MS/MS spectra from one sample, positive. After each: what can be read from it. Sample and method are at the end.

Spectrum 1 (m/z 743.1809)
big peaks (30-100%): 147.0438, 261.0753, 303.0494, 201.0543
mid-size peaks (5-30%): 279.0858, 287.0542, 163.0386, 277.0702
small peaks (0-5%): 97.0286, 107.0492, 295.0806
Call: Ion formula C35H35O18+; adduct and structure open. Likely class: Flavonoids. (p = 1.00). RT 4.8 min.
Annotated peaks: 97.0286 = C5H5O2+ | 147.0438 = C9H7O2+ | 163.0386 = C9H7O3+ | 201.0543 = C12H9O3+ | 261.0753 = C14H13O5+ | 277.0702 = C14H13O6+ | 279.0858 = C14H15O6+ | 287.0542 = C15H11O6+ | 303.0494 = C15H11O7+

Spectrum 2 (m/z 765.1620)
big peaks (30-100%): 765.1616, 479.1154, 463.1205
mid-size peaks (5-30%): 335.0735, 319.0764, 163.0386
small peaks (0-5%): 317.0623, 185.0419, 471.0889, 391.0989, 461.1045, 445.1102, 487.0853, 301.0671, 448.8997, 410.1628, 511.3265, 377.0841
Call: Ion C35H34NaO18+, likely [M+Na]+ of C35H34O18; structure open. Likely class: Flavonoids. (p = 0.93). RT 4.7 min.
Annotated peaks: 163.0386 = C9H7O3+ | 185.0419 = C6H10NaO5+ | 317.0623 = C14H14NaO7+ | 335.0735 = C14H16NaO8+ | 471.0889 = C21H20NaO11+ | 765.1616 = precursor

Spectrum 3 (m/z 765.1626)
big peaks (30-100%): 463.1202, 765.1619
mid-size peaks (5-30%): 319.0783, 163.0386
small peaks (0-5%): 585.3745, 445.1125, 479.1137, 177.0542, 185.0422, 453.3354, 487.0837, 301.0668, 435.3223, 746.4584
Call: Ion C35H34NaO18+, likely [M+Na]+ of C35H34O18; structure open. Likely class: Flavonoids. (p = 0.94). RT 4.8 min.
Annotated peaks: 163.0386 = C9H7O3+ | 319.0783 = C14H16NaO7+ | 765.1619 = precursor

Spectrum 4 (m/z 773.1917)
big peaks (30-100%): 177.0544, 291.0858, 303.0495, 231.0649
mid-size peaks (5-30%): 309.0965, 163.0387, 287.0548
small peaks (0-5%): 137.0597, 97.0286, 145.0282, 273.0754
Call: Ion formula C36H37O19+; adduct and structure open. (p = 1.00). RT 4.8 min.
Annotated peaks: 163.0387 = C9H7O3+ | 177.0544 = C10H9O3+ | 231.0649 = C13H11O4+ | 287.0548 = C15H11O6+ | 291.0858 = C15H15O6+ | 303.0495 = C15H11O7+ | 309.0965 = C15H17O7+

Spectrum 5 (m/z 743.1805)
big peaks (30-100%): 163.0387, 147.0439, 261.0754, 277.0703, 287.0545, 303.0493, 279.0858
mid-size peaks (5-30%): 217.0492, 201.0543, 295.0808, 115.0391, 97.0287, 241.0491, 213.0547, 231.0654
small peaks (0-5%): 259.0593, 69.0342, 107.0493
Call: Ion formula C35H35O18+; adduct and structure open. Likely class: Flavonoids. (p = 1.00). RT 4.7 min.
Annotated peaks: 97.0287 = C5H5O2+ | 115.0391 = C5H7O3+ | 147.0439 = C9H7O2+ | 163.0387 = C9H7O3+ | 201.0543 = C12H9O3+ | 213.0547 = C13H9O3+ | 217.0492 = C12H9O4+ | 231.0654 = C13H11O4+ | 241.0491 = C14H9O4+ | 261.0754 = C14H13O5+ | 277.0703 = C14H13O6+ | 279.0858 = C14H15O6+ | 287.0545 = C15H11O6+ | 295.0808 = C14H15O7+ | 303.0493 = C15H11O7+

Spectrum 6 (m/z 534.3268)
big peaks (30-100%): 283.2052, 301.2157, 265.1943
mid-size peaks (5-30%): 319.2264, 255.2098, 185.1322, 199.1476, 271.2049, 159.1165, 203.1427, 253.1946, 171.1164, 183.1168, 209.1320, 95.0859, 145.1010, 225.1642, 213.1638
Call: Ion C26H48NO10+, likely [M+NH4]+ of C26H44O10; structure open. Likely class: Prenol lipids. (p = 0.97). RT 4.8 min.
Annotated peaks: 95.0859 = C7H11+ | 145.1010 = C11H13+ | 159.1165 = C12H15+ | 171.1164 = C13H15+ | 183.1168 = C14H15+ | 185.1322 = C14H17+ | 199.1476 = C15H19+ | 203.1427 = C14H19O+ | 209.1320 = C16H17+ | 213.1638 = C16H21+ | 225.1642 = C17H21+ | 253.1946 = C19H25+ | 255.2098 = C19H27+ | 265.1943 = C20H25+ | 271.2049 = C19H27O+ | 283.2052 = C20H27O+

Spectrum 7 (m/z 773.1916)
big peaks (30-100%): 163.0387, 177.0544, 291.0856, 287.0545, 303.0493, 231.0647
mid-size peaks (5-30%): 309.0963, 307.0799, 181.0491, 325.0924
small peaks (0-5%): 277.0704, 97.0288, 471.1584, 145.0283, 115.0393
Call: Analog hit: a known compound | O=C(C=Cc1ccc(O)cc1)OC1C(Oc2c(-c3ccc(O)cc3)oc3cc(OC4OC(CO)C(O)C(O)C4O)cc(O)c3c2=O)OC(CO)C(O)C1O | [M+H]+ | delta +15.9949 | +O. (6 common, 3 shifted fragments) Ion C36H37O19+, neutral C36H36O19. Treat the relationship as a lead only. RT 4.8 min.
Annotated peaks: 163.0387 = C9H7O3+ | 177.0544 = C10H9O3+ | 181.0491 = C9H9O4+ | 231.0647 = C13H11O4+ | 277.0704 = C14H13O6+ | 287.0545 = C15H11O6+ | 291.0856 = C15H15O6+ | 303.0493 = C15H11O7+ | 307.0799 = C15H15O7+ | 309.0963 = C15H17O7+ | 325.0924 = C15H17O8+

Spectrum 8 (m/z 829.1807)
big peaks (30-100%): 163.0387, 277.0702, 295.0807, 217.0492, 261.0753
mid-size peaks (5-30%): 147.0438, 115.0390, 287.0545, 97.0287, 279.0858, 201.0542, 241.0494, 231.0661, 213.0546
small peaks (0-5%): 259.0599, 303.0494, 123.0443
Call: Ion formula C38H37O21+; adduct and structure open. Likely class: Flavonoids. (p = 0.95). RT 4.9 min.
Annotated peaks: 97.0287 = C5H5O2+ | 115.0390 = C5H7O3+ | 147.0438 = C9H7O2+ | 163.0387 = C9H7O3+ | 201.0542 = C12H9O3+ | 213.0546 = C13H9O3+ | 217.0492 = C12H9O4+ | 231.0661 = C13H11O4+ | 241.0494 = C14H9O4+ | 259.0599 = C14H11O5+ | 261.0753 = C14H13O5+ | 277.0702 = C14H13O6+ | 279.0858 = C14H15O6+ | 287.0545 = C15H11O6+ | 295.0807 = C14H15O7+

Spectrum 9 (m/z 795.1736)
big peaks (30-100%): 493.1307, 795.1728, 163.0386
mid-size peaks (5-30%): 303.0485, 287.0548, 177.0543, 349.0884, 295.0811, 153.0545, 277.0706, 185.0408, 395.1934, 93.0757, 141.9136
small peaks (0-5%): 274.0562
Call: Ion C36H36NaO19+, likely [M+Na]+ of C36H36O19; structure open. Likely class: Flavonoids. (p = 0.93). RT 4.8 min.
Chance of each structure for C36H36O19 [M+Na]+: CC1OC(OCC2OC(Oc3c(-c4ccc(O)c(O)c4)oc4cc(O)cc(O)c4c3=O)C(O)C(O)C2O)C(O)C(O)C1OC(=O)C=Cc1ccc(O)c(O)c1: 0.06 | CC1OC(OCC2OC(Oc3c(-c4ccc(O)c(O)c4)oc4cc(O)cc(O)c4c3=O)C(O)C(O)C2O)C(OC(=O)C=Cc2ccc(O)c(O)c2)C(O)C1O: 0.04 | CC1OC(OCC2OC(Oc3cc4c(=O)cc(O)cc-4oc3-c3cc(O)c(O)c(O)c3)C(O)C(O)C2O)C(O)C(O)C1OC(=O)C=Cc1ccc(O)c(O)c1 (in silico): 0.03 | something else: 0.87
Annotated peaks: 153.0545 = C8H9O3+ | 163.0386 = C9H7O3+ | 177.0543 = C10H9O3+ | 277.0706 = C14H13O6+ | 287.0548 = C15H11O6+ | 295.0811 = C14H15O7+ | 303.0485 = C13H12NaO7+ | 349.0884 = C15H18NaO8+ | 795.1728 = precursor

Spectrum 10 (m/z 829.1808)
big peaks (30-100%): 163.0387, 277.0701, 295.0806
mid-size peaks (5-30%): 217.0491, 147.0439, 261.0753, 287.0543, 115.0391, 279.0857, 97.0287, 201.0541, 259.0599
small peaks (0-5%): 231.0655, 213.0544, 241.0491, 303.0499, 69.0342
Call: Ion formula C38H37O21+; adduct and structure open. Likely class: Flavonoids. (p = 0.95). RT 4.9 min.
Annotated peaks: 97.0287 = C5H5O2+ | 115.0391 = C5H7O3+ | 147.0439 = C9H7O2+ | 163.0387 = C9H7O3+ | 201.0541 = C12H9O3+ | 213.0544 = C13H9O3+ | 217.0491 = C12H9O4+ | 231.0655 = C13H11O4+ | 241.0491 = C14H9O4+ | 259.0599 = C14H11O5+ | 261.0753 = C14H13O5+ | 277.0701 = C14H13O6+ | 279.0857 = C14H15O6+ | 287.0543 = C15H11O6+ | 295.0806 = C14H15O7+

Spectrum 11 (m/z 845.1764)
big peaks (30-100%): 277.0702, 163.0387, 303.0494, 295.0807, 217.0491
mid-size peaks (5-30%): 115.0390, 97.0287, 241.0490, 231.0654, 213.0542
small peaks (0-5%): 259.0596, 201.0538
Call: Ion formula C38H37O22+; adduct and structure open. Likely class: Flavonoids. (p = 0.96). RT 4.9 min.
Annotated peaks: 97.0287 = C5H5O2+ | 115.0390 = C5H7O3+ | 163.0387 = C9H7O3+ | 213.0542 = C13H9O3+ | 217.0491 = C12H9O4+ | 231.0654 = C13H11O4+ | 241.0490 = C14H9O4+ | 259.0596 = C14H11O5+ | 277.0702 = C14H13O6+ | 295.0807 = C14H15O7+ | 303.0494 = C15H11O7+

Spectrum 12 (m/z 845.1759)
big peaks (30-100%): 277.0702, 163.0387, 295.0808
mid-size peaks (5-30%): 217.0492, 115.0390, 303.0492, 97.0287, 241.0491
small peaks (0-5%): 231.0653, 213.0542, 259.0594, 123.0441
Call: Ion formula C38H37O22+; adduct and structure open. Likely class: Flavonoids. (p = 0.96). RT 4.7 min.
Annotated peaks: 97.0287 = C5H5O2+ | 115.0390 = C5H7O3+ | 163.0387 = C9H7O3+ | 213.0542 = C13H9O3+ | 217.0492 = C12H9O4+ | 231.0653 = C13H11O4+ | 241.0491 = C14H9O4+ | 259.0594 = C14H11O5+ | 277.0702 = C14H13O6+ | 295.0808 = C14H15O7+ | 303.0492 = C15H11O7+

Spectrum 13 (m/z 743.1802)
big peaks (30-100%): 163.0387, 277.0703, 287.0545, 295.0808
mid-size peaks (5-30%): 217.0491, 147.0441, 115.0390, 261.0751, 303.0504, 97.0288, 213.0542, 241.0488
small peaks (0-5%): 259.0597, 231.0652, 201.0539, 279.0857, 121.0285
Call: Ion formula C35H35O18+; adduct and structure open. Likely class: Flavonoids. (p = 1.00). RT 4.7 min.
Annotated peaks: 97.0288 = C5H5O2+ | 115.0390 = C5H7O3+ | 147.0441 = C9H7O2+ | 163.0387 = C9H7O3+ | 201.0539 = C12H9O3+ | 213.0542 = C13H9O3+ | 217.0491 = C12H9O4+ | 231.0652 = C13H11O4+ | 241.0488 = C14H9O4+ | 259.0597 = C14H11O5+ | 261.0751 = C14H13O5+ | 277.0703 = C14H13O6+ | 287.0545 = C15H11O6+ | 295.0808 = C14H15O7+ | 303.0504 = C15H11O7+

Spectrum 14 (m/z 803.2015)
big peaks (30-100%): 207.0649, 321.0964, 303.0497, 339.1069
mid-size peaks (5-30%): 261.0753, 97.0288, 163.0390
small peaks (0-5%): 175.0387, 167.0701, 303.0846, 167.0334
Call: Ion formula C37H39O20+; adduct and structure open. (p = 1.00). RT 4.7 min.
Annotated peaks: 97.0288 = C5H5O2+ | 163.0390 = C9H7O3+ | 175.0387 = C10H7O3+ | 207.0649 = C11H11O4+ | 261.0753 = C14H13O5+ | 303.0497 = C15H11O7+ | 321.0964 = C16H17O7+ | 339.1069 = C16H19O8+

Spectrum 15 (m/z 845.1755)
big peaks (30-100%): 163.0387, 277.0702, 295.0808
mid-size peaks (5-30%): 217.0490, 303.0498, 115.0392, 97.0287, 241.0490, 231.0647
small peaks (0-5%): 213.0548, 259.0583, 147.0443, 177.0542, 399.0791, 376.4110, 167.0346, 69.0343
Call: Ion formula C38H37O22+; adduct and structure open. Likely class: Flavonoids. (p = 0.96). RT 4.7 min.
Annotated peaks: 97.0287 = C5H5O2+ | 115.0392 = C5H7O3+ | 163.0387 = C9H7O3+ | 213.0548 = C13H9O3+ | 217.0490 = C12H9O4+ | 231.0647 = C13H11O4+ | 241.0490 = C14H9O4+ | 277.0702 = C14H13O6+ | 295.0808 = C14H15O7+ | 303.0498 = C15H11O7+

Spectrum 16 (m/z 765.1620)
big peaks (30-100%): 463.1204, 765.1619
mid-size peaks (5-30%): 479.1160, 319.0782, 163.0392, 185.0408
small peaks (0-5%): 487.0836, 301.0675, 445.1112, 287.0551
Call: Ion C35H34NaO18+, likely [M+Na]+ of C35H34O18; structure open. Likely class: Flavonoids. (p = 0.95). RT 4.7 min.
Annotated peaks: 163.0392 = C9H7O3+ | 319.0782 = C14H16NaO7+ | 479.1160 = C20H24NaO12+ | 487.0836 = C21H20NaO12+ | 765.1619 = precursor

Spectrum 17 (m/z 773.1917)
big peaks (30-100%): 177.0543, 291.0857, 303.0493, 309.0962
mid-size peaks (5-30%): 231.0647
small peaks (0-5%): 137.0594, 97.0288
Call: Ion formula C36H37O19+; adduct and structure open. Likely class: Flavonoids. (p = 1.00). RT 4.8 min.
Annotated peaks: 177.0543 = C10H9O3+ | 231.0647 = C13H11O4+ | 291.0857 = C15H15O6+ | 303.0493 = C15H11O7+ | 309.0962 = C15H17O7+

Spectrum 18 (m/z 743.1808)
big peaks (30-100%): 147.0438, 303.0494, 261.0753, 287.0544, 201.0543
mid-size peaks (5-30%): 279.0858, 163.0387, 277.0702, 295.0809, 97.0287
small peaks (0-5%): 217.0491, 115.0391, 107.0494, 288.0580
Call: Ion formula C35H35O18+; adduct and structure open. Likely class: Flavonoids. (p = 1.00). RT 4.8 min.
Annotated peaks: 97.0287 = C5H5O2+ | 147.0438 = C9H7O2+ | 163.0387 = C9H7O3+ | 201.0543 = C12H9O3+ | 217.0491 = C12H9O4+ | 261.0753 = C14H13O5+ | 277.0702 = C14H13O6+ | 279.0858 = C14H15O6+ | 287.0544 = C15H11O6+ | 295.0809 = C14H15O7+ | 303.0494 = C15H11O7+

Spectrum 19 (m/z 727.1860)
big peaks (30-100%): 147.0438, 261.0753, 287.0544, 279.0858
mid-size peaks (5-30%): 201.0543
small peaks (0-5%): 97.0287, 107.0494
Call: Ion formula C35H35O17+; adduct and structure open. Likely class: Flavonoids. (p = 1.00). RT 4.9 min.
Annotated peaks: 147.0438 = C9H7O2+ | 201.0543 = C12H9O3+ | 261.0753 = C14H13O5+ | 279.0858 = C14H15O6+ | 287.0544 = C15H11O6+

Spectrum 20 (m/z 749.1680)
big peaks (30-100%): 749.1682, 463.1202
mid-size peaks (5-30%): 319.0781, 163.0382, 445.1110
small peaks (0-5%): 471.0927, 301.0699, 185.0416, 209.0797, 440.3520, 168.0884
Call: Ion C35H34NaO17+, likely [M+Na]+ of C35H34O17; structure open. Likely class: Flavonoids. (p = 0.96). RT 4.9 min.
Annotated peaks: 163.0382 = C9H7O3+ | 185.0416 = C6H10NaO5+ | 209.0797 = C9H14NaO4+ | 319.0781 = C14H16NaO7+ | 749.1682 = precursor

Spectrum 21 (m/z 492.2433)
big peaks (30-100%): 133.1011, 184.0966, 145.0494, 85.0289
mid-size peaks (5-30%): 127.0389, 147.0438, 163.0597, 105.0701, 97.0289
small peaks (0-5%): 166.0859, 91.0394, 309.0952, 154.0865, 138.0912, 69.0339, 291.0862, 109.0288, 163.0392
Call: Ion formula C22H38NO11+; adduct and structure open. (p = 1.00). RT 4.7 min.
Annotated peaks: 85.0289 = C4H5O2+ | 97.0289 = C5H5O2+ | 105.0701 = C8H9+ | 127.0389 = C6H7O3+ | 133.1011 = C10H13+ | 145.0494 = C6H9O4+ | 147.0438 = C9H7O2+ | 163.0597 = C6H11O5+ | 184.0966 = C9H14NO3+

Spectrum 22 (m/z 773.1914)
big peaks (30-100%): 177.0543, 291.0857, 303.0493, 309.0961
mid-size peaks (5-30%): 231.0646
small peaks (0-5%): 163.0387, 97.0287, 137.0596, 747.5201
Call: Ion formula C36H37O19+; adduct and structure open. Likely class: Flavonoids. (p = 1.00). RT 4.8 min.
Annotated peaks: 177.0543 = C10H9O3+ | 231.0646 = C13H11O4+ | 291.0857 = C15H15O6+ | 303.0493 = C15H11O7+ | 309.0961 = C15H17O7+

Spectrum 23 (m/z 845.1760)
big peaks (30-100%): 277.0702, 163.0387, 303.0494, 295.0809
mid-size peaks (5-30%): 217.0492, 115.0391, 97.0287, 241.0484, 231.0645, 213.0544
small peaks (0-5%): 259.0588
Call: Ion formula C38H37O22+; adduct and structure open. Likely class: Flavonoids. (p = 0.96). RT 4.9 min.
Annotated peaks: 97.0287 = C5H5O2+ | 115.0391 = C5H7O3+ | 163.0387 = C9H7O3+ | 213.0544 = C13H9O3+ | 217.0492 = C12H9O4+ | 231.0645 = C13H11O4+ | 277.0702 = C14H13O6+ | 295.0809 = C14H15O7+ | 303.0494 = C15H11O7+

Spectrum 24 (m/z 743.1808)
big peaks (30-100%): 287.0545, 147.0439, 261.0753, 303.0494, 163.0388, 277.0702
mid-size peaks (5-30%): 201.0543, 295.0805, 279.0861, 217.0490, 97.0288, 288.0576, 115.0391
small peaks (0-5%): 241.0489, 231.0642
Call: Ion formula C35H35O18+; adduct and structure open. Likely class: Flavonoids. (p = 1.00). RT 4.8 min.
Annotated peaks: 97.0288 = C5H5O2+ | 115.0391 = C5H7O3+ | 147.0439 = C9H7O2+ | 163.0388 = C9H7O3+ | 201.0543 = C12H9O3+ | 217.0490 = C12H9O4+ | 261.0753 = C14H13O5+ | 277.0702 = C14H13O6+ | 279.0861 = C14H15O6+ | 287.0545 = C15H11O6+ | 295.0805 = C14H15O7+ | 303.0494 = C15H11O7+

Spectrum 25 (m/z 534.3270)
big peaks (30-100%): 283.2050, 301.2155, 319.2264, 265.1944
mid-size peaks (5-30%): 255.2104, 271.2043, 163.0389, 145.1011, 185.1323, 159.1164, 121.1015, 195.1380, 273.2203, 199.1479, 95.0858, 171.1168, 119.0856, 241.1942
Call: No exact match. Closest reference: Atractyloside A, CC(C)(OC1OC(CO)C(O)C(O)C1O)C1CCC(O)(CO)C2CC(=O)C(C)(O)C2C1 ([M+NH4]+ 466.2647), shifted by +68.0626 (+C5H8). 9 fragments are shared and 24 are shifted. Ion C26H48NO10+, neutral C26H44O10. The scaffold is a hypothesis. RT 4.8 min.
Annotated peaks: 95.0858 = C7H11+ | 119.0856 = C9H11+ | 145.1011 = C11H13+ | 159.1164 = C12H15+ | 185.1323 = C14H17+ | 199.1479 = C15H19+ | 241.1942 = C18H25+ | 255.2104 = C19H27+ | 265.1944 = C20H25+ | 273.2203 = C19H29O+ | 283.2050 = C20H27O+

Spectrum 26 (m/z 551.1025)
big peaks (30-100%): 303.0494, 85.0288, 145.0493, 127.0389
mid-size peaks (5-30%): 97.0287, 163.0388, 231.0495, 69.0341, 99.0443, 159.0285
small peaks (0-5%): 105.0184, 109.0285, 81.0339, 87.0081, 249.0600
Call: C24H22O15, seen as [M+H]+. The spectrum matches Quercetin 3-O-malonylglucoside, O=C(O)CC(=O)OCC1OC(Oc2c(-c3ccc(O)c(O)c3)oc3cc(O)cc(O)c3c2=O)C(O)C(O)C1O (MSI level 2). No standard was run, so an isomer is possible. Class: Phenylpropanoids and polyketides > Flavonoids. RT 4.8 min.
Annotated peaks: 69.0341 = C4H5O+ | 81.0339 = C5H5O+ | 85.0288 = C4H5O2+ | 87.0081 = C3H3O3+ | 97.0287 = C5H5O2+ | 99.0443 = C5H7O2+ | 105.0184 = C3H5O4+ | 109.0285 = C6H5O2+ | 127.0389 = C6H7O3+ | 145.0493 = C6H9O4+ | 159.0285 = C6H7O5+ | 231.0495 = C9H11O7+ | 303.0494 = C15H11O7+

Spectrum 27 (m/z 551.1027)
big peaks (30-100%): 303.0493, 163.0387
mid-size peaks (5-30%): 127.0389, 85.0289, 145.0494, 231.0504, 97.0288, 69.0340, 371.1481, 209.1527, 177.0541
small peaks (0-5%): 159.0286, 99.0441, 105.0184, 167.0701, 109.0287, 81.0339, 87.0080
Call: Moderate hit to Quercetin 3-O-malonylglucoside, O=C(O)CC(=O)OCC1OC(Oc2c(-c3ccc(O)c(O)c3)oc3cc(O)cc(O)c3c2=O)C(O)C(O)C1O; C24H22O15 as [M+H]+. The formula is firmer than the structure. RT 4.8 min.
Annotated peaks: 69.0340 = C4H5O+ | 81.0339 = C5H5O+ | 85.0289 = C4H5O2+ | 87.0080 = C3H3O3+ | 97.0288 = C5H5O2+ | 99.0441 = C5H7O2+ | 105.0184 = C3H5O4+ | 109.0287 = C6H5O2+ | 127.0389 = C6H7O3+ | 145.0494 = C6H9O4+ | 159.0286 = C6H7O5+ | 231.0504 = C9H11O7+ | 303.0493 = C15H11O7+

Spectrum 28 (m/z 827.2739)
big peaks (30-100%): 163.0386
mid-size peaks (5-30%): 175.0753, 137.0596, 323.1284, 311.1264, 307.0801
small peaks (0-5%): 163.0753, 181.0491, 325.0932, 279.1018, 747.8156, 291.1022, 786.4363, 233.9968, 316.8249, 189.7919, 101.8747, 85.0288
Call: Ion formula C39H48NaO18+; adduct and structure open. Likely class: Lignan glycosides. This ion alone may not settle the call. (p = 0.93). RT 4.7 min.
Annotated peaks: 137.0596 = C8H9O2+ | 163.0386 = C9H7O3+ | 163.0753 = C10H11O2+ | 175.0753 = C11H11O2+ | 311.1264 = C17H20NaO4+ | 323.1284 = C20H19O4+

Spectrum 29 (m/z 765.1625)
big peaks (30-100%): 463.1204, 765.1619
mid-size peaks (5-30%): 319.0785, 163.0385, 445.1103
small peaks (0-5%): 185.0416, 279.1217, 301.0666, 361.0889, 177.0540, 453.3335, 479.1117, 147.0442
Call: Ion C35H34NaO18+, likely [M+Na]+ of C35H34O18; structure open. Likely class: Flavonoids. (p = 0.94). RT 4.8 min.
Annotated peaks: 163.0385 = C9H7O3+ | 185.0416 = C6H10NaO5+ | 319.0785 = C14H16NaO7+ | 445.1103 = C20H22NaO10+ | 765.1619 = precursor

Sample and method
Species: Actaea racemosa
MS platform: Orbitrap Fusion
Study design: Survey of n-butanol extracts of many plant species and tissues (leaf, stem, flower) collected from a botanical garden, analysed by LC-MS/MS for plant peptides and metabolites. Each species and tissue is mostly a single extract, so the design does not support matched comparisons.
Setting: botanical garden, adult live plants
Material: leaf
Title: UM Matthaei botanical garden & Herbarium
Keywords: Plant peptides
